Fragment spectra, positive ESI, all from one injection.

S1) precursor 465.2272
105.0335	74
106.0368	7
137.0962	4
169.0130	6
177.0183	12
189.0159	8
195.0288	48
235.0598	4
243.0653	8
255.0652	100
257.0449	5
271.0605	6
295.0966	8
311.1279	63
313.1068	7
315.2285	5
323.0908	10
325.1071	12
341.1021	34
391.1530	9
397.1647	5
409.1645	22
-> The ion is C28H33O6+. Retention 6.7 min.
Peak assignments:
m/z 105.0335 C7H5O+
m/z 137.0962 C9H13O+
m/z 169.0130 C7H5O5+
m/z 177.0183 C9H5O4+
m/z 195.0288 C9H7O5+
m/z 235.0598 C12H11O5+
m/z 243.0653 C14H11O4+
m/z 255.0652 C15H11O4+
m/z 257.0449 C14H9O5+
m/z 271.0605 C15H11O5+
m/z 295.0966 C18H15O4+
m/z 311.1279 C19H19O4+
m/z 313.1068 C18H17O5+
m/z 323.0908 C19H15O5+
m/z 325.1071 C19H17O5+
m/z 341.1021 C19H17O6+
m/z 391.1530 C24H23O5+ (loss of C4H10O)
m/z 397.1647 C23H25O6+ (loss of C5H8)
m/z 409.1645 C24H25O6+ (loss of C4H8)

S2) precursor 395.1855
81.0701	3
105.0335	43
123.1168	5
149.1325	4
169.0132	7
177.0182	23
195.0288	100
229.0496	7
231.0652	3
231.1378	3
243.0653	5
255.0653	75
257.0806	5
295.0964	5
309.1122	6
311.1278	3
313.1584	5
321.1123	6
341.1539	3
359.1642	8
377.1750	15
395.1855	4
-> The ion is C24H27O5+. Retention 6.7 min.
Peak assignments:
m/z 105.0335 C7H5O+
m/z 123.1168 C9H15+
m/z 169.0132 C7H5O5+
m/z 177.0182 C9H5O4+
m/z 195.0288 C9H7O5+
m/z 229.0496 C13H9O4+
m/z 243.0653 C14H11O4+
m/z 255.0653 C15H11O4+
m/z 257.0806 C15H13O4+
m/z 295.0964 C18H15O4+
m/z 309.1122 C19H17O4+ (loss of C5H10O)
m/z 313.1584 C23H21O+ (loss of CH6O4)
m/z 321.1123 C20H17O4+ (loss of C4H10O)
m/z 359.1642 C24H23O3+ (loss of 2 H2O)
m/z 377.1750 C24H25O4+ (loss of H2O)
m/z 395.1855 C24H27O5+ (precursor)

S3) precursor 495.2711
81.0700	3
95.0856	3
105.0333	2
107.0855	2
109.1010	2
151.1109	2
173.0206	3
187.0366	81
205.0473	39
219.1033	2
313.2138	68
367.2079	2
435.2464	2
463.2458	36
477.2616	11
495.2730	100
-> C28H40NaO6+; most likely C28H40O6 as [M+Na]+. No structure assigned. Retention 6.7 min.
Peak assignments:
m/z 95.0856 C7H11+
m/z 187.0366 C9H8NaO3+
m/z 205.0473 C9H10NaO4+
m/z 313.2138 C19H30NaO2+
m/z 463.2458 C27H36NaO5+ (loss of CH4O)
m/z 477.2616 C28H38NaO5+ (loss of H2O)
m/z 495.2730 C28H40NaO6+ (precursor)

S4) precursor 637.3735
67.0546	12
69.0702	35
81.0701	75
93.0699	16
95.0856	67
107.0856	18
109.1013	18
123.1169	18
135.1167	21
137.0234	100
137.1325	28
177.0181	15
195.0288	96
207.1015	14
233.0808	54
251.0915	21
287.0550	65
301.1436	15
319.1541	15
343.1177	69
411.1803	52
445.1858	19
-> C38H53O8+; most likely C38H52O8 as [M+H]+. No structure assigned. Retention 6.7 min.
Peak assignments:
m/z 67.0546 C5H7+
m/z 69.0702 C5H9+
m/z 81.0701 C6H9+
m/z 93.0699 C7H9+
m/z 95.0856 C7H11+
m/z 107.0856 C8H11+
m/z 109.1013 C8H13+
m/z 123.1169 C9H15+
m/z 137.0234 C7H5O3+
m/z 137.1325 C10H17+
m/z 177.0181 C9H5O4+
m/z 195.0288 C9H7O5+
m/z 207.1015 C12H15O3+
m/z 233.0808 C13H13O4+
m/z 251.0915 C13H15O5+
m/z 287.0550 C15H11O6+
m/z 301.1436 C18H21O4+
m/z 319.1541 C18H23O5+
m/z 343.1177 C19H19O6+
m/z 411.1803 C24H27O6+
m/z 445.1858 C24H29O8+

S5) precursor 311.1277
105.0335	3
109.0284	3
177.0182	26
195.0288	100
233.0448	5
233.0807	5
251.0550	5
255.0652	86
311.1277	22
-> Not annotated. Retention 6.7 min.

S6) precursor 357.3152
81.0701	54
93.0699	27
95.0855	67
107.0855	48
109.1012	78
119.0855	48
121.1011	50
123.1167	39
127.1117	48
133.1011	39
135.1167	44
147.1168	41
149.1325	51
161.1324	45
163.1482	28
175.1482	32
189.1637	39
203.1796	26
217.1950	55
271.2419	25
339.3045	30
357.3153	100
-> Level 3: related to the [M+H-H2O]+ ion of 24(S)-hydroxycholesterol, CC(C)C(O)CCC(C)C1CCC2C3CC=C4CC(O)CCC4(C)C3CCC12C, with -C2H4 (-28.0313 Da). That gives C25H41O+. Retention 6.7 min.
Peak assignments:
m/z 81.0701 C6H9+
m/z 93.0699 C7H9+
m/z 95.0855 C7H11+
m/z 107.0855 C8H11+
m/z 109.1012 C8H13+
m/z 119.0855 C9H11+
m/z 123.1167 C9H15+
m/z 127.1117 C8H15O+
m/z 147.1168 C11H15+
m/z 149.1325 C11H17+
m/z 161.1324 C12H17+
m/z 163.1482 C12H19+
m/z 175.1482 C13H19+
m/z 189.1637 C14H21+
m/z 203.1796 C15H23+
m/z 217.1950 C16H25+
m/z 271.2419 C20H31+ (loss of C5H10O)
m/z 339.3045 C25H39+ (loss of H2O)
m/z 357.3153 C25H41O+ (precursor)

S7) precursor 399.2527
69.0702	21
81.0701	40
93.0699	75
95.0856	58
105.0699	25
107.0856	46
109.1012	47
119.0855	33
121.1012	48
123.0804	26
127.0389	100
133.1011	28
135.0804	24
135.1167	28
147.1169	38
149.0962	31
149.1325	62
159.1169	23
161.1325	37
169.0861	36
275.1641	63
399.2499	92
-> No confident match or formula. Retention 6.8 min.

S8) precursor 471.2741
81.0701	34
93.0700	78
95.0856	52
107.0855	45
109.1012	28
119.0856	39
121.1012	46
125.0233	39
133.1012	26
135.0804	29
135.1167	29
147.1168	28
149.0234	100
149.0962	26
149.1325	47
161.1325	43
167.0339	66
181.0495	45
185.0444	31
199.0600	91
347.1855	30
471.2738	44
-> Tentative composition C28H39O6+. Retention 6.8 min.
Peak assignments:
m/z 81.0701 C6H9+
m/z 93.0700 C7H9+
m/z 95.0856 C7H11+
m/z 107.0855 C8H11+
m/z 109.1012 C8H13+
m/z 119.0856 C9H11+
m/z 125.0233 C6H5O3+
m/z 135.0804 C9H11O+
m/z 147.1168 C11H15+
m/z 149.0234 C8H5O3+
m/z 149.0962 C10H13O+
m/z 149.1325 C11H17+
m/z 161.1325 C12H17+
m/z 167.0339 C8H7O4+
m/z 181.0495 C9H9O4+
m/z 185.0444 C8H9O5+
m/z 199.0600 C9H11O5+
m/z 347.1855 C20H27O5+
m/z 471.2738 C28H39O6+ (precursor)

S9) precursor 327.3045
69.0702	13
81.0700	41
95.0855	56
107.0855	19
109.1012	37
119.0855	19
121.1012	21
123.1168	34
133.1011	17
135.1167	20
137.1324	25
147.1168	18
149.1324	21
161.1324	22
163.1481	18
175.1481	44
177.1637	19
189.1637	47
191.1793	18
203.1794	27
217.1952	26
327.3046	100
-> The ion is C24H39+. Retention 6.8 min.
Peak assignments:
m/z 69.0702 C5H9+
m/z 81.0700 C6H9+
m/z 95.0855 C7H11+
m/z 107.0855 C8H11+
m/z 109.1012 C8H13+
m/z 119.0855 C9H11+
m/z 123.1168 C9H15+
m/z 137.1324 C10H17+
m/z 147.1168 C11H15+
m/z 149.1324 C11H17+
m/z 161.1324 C12H17+
m/z 163.1481 C12H19+
m/z 175.1481 C13H19+
m/z 177.1637 C13H21+
m/z 189.1637 C14H21+
m/z 191.1793 C14H23+
m/z 203.1794 C15H23+
m/z 217.1952 C16H25+
m/z 327.3046 C24H39+ (precursor)

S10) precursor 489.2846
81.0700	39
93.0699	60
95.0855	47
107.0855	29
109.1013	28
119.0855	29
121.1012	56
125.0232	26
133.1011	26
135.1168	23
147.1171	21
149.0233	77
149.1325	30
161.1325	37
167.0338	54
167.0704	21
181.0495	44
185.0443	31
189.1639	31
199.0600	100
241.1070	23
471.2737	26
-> The ion is C28H41O7+. Retention 6.8 min.
Peak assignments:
m/z 81.0700 C6H9+
m/z 93.0699 C7H9+
m/z 95.0855 C7H11+
m/z 107.0855 C8H11+
m/z 109.1013 C8H13+
m/z 119.0855 C9H11+
m/z 125.0232 C6H5O3+
m/z 147.1171 C11H15+
m/z 149.0233 C8H5O3+
m/z 149.1325 C11H17+
m/z 161.1325 C12H17+
m/z 167.0338 C8H7O4+
m/z 167.0704 C9H11O3+
m/z 181.0495 C9H9O4+
m/z 185.0443 C8H9O5+
m/z 189.1639 C14H21+
m/z 199.0600 C9H11O5+
m/z 241.1070 C12H17O5+
m/z 471.2737 C28H39O6+ (loss of H2O)

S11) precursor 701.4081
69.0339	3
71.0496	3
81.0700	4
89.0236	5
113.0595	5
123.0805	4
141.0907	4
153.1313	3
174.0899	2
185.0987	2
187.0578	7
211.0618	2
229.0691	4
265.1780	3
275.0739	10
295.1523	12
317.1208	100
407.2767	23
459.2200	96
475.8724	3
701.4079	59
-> Unassigned. Retention 6.8 min.

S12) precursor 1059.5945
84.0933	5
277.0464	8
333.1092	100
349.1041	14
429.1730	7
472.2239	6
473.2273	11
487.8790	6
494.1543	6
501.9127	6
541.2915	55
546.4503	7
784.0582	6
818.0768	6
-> Unassigned. Retention 6.8 min.

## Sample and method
Source given for the study: environmental samples
Mass spectrometer: Q Exactive
Preparation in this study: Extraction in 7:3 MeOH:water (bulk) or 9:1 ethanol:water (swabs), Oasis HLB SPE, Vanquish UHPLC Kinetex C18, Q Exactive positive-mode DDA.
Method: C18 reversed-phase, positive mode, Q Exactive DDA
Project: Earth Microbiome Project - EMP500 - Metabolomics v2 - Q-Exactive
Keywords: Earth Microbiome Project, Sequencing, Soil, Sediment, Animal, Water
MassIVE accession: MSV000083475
